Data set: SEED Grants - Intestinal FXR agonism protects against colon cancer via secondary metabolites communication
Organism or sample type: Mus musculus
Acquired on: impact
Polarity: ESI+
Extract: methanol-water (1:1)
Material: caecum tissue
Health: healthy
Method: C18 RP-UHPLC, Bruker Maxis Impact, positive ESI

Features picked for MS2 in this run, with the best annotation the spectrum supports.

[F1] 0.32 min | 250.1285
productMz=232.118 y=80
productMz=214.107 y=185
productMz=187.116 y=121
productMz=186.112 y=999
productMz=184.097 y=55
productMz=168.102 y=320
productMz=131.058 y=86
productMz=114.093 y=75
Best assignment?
Ion C10H20NO6+, likely [M+H]+ of C10H19NO6; structure open. (p = 0.99).
Ranked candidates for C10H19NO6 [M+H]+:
- CC(C)C(NCC(=O)C(O)C(O)CO)C(=O)O, p=0.30
- O=C(O)CCCCNCC1(O)OCC(O)C1O, p=0.08
- something else, p=0.62
Peaks:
- 168.102 = C9H14NO2+ (loss of CH6O4)
- 184.097 = C9H14NO3+ (loss of CH6O3)
- 186.112 = C9H16NO3+ (loss of CH2O2 + H2O)
- 214.107 = C10H16NO4+ (loss of 2 H2O)
- 232.118 = C10H18NO5+ (loss of H2O)

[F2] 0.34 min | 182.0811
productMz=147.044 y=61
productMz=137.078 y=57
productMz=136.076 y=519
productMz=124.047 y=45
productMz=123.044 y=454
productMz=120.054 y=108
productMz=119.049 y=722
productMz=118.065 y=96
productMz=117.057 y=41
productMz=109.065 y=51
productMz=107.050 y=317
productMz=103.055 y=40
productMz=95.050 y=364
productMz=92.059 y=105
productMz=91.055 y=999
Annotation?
Neutral formula C9H11NO3 ([M+H]+); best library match Tyrosine, SMILES NC(Cc1ccc(O)cc1)C(=O)O.
Peaks:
- 91.055 = C7H7+ benzyl/tropylium
- 95.050 = C6H7O+ (loss of C3H5NO2)
- 107.050 = C7H7O+ hydroxybenzyl
- 119.049 = C8H7O+ (loss of CH5NO2)
- 123.044 = C7H7O2+ (loss of C2H5NO)
- 136.076 = C8H10NO+ tyrosine immonium

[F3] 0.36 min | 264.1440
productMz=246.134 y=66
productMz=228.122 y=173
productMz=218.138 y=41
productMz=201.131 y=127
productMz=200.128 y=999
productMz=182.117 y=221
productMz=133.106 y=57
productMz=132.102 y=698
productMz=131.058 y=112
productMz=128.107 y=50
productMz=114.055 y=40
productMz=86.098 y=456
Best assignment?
Ion C11H22NO6+, likely [M+H]+ of C11H21NO6; structure open. Likely class: Carboxylic acids and derivatives. (p = 0.97).
Ranked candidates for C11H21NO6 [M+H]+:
- CC(C)CC(NCC(=O)C(O)C(O)CO)C(=O)O, p=0.19
- CC(C)CC(NCC1(O)OCC(O)C1O)C(=O)O (in silico), p=0.16
- something else, p=0.65
Peaks:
- 114.055 = C5H8NO2+
- 128.107 = C7H14NO+
- 132.102 = C6H14NO2+
- 182.117 = C10H16NO2+ (loss of CH6O4)
- 200.128 = C10H18NO3+ (loss of CH2O2 + H2O)
- 218.138 = C10H20NO4+ (loss of CH2O2)
- 228.122 = C11H18NO4+ (loss of 2 H2O)
- 246.134 = C11H20NO5+ (loss of H2O)

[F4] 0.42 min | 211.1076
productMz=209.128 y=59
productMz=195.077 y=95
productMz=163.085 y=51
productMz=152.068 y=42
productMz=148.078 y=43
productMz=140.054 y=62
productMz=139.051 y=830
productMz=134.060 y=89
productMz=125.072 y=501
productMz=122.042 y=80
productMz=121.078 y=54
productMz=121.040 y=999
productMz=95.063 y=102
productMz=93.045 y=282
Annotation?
Ion C10H15N2O3+, likely [M+H]+ of C10H14N2O3; structure open. (p = 0.96).
Ranked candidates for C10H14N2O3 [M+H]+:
- COCCCOC(=O)C=Cc1cnc[nH]1 (in silico), p=0.12
- CC(O)C(C)OC(=O)C=Cc1cnc[nH]1 (in silico), p=0.03
- something else, p=0.85
Peaks:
- 93.045 = C5H5N2+
- 121.040 = C6H5N2O+ (loss of C4H10O2)
- 125.072 = C6H9N2O+ (loss of C4H6O2)
- 134.060 = C8H8NO+ (loss of C2H7NO2)
- 139.051 = C6H7N2O2+ (loss of C4H8O)
- 195.077 = C9H11N2O3+ (loss of CH4)

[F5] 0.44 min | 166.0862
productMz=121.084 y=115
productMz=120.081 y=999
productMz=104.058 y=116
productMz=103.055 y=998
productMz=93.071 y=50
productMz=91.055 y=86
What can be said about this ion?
[M+H]+ of Phenylalanine (C9H11NO2); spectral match. C(c1ccccc1)C(N)C(=O)O.
Peaks:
- 93.071 = C7H9+ (loss of C2H3NO2)
- 103.055 = C8H7+ (loss of CH5NO2)
- 120.081 = C8H10N+ phenylalanine immonium

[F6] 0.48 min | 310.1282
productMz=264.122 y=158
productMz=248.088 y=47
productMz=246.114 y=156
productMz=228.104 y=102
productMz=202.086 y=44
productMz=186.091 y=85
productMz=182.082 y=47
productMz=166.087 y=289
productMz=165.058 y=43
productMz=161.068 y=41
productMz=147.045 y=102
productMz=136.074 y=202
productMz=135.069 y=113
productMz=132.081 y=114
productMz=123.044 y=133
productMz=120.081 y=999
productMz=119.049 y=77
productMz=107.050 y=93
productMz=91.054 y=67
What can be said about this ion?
Ion formula C15H20NO6+; adduct and structure open. (p = 0.99).
Peaks:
- 91.054 = C7H7+
- 107.050 = C7H7O+
- 119.049 = C8H7O+
- 120.081 = C8H10N+
- 123.044 = C7H7O2+
- 132.081 = C9H10N+
- 135.069 = C8H9NO+•
- 147.045 = C9H7O2+
- 166.087 = C9H12NO2+
- 182.082 = C9H12NO3+
- 186.091 = C12H12NO+
- 202.086 = C12H12NO2+
- 246.114 = C14H16NO3+ (loss of CH2O2 + H2O)
- 264.122 = C14H18NO4+ (loss of CH2O2)

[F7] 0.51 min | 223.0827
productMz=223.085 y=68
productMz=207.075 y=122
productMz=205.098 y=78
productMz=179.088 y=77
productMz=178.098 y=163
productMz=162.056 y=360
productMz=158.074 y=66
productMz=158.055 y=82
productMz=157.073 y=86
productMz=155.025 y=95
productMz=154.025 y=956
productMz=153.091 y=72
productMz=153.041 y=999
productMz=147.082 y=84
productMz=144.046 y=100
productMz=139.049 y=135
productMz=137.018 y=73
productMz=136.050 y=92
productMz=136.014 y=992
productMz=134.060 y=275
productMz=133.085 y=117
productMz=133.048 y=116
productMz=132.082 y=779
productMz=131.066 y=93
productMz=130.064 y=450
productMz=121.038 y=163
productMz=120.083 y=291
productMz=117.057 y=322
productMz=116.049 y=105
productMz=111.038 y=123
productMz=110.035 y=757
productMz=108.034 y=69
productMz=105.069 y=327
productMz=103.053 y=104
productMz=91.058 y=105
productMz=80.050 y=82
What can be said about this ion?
Ion C9H11N4O3+, likely [M+H]+ of C9H10N4O3; structure open. Likely class: Imidazopyrimidines. (p = 0.94).
Peaks:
- 80.050 = C5H6N+
- 110.035 = C4H4N3O+
- 116.049 = C8H6N+
- 117.057 = C8H7N+•
- 134.060 = C8H8NO+ (loss of CH3N3O2)
- 136.050 = C6H6N3O+ (loss of C3H5NO2)
- 153.041 = C5H5N4O2+ (loss of C4H6O)
- 154.025 = C5H4N3O3+ (loss of C4H7N)
- 223.085 = C9H11N4O3+ (precursor)

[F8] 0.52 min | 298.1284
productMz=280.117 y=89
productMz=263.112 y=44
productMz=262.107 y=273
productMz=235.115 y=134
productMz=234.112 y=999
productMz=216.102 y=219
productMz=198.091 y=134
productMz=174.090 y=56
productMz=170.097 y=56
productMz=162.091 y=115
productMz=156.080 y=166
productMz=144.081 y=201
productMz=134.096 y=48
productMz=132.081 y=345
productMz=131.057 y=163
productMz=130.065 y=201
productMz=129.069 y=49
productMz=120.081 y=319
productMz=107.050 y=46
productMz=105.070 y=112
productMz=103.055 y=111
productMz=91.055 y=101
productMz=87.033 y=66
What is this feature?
Ion C14H20NO6+, likely [M+H]+ of C14H19NO6; structure open. (p = 0.99).
Ranked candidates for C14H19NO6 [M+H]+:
- O=C(O)C(Cc1ccccc1)NCC1(O)OCC(O)C1O, p=0.28
- O=CC(NC(Cc1ccccc1)C(=O)O)C(O)C(O)CO (in silico), p=0.05
- O=C(O)C(Cc1ccccc1)N=CC(O)C(O)C(O)CO (in silico), p=0.03
- something else, p=0.64
Peaks:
- 103.055 = C8H7+
- 105.070 = C8H9+
- 107.050 = C7H7O+
- 120.081 = C8H10N+
- 129.069 = C10H9+
- 130.065 = C9H8N+
- 132.081 = C9H10N+
- 134.096 = C9H12N+
- 144.081 = C10H10N+
- 156.080 = C11H10N+
- 162.091 = C10H12NO+
- 170.097 = C12H12N+
- 174.090 = C11H12NO+
- 198.091 = C13H12NO+
- 216.102 = C13H14NO2+ (loss of CH6O4)
- 234.112 = C13H16NO3+ (loss of CH2O2 + H2O)
- 262.107 = C14H16NO4+ (loss of 2 H2O)
- 280.117 = C14H18NO5+ (loss of H2O)
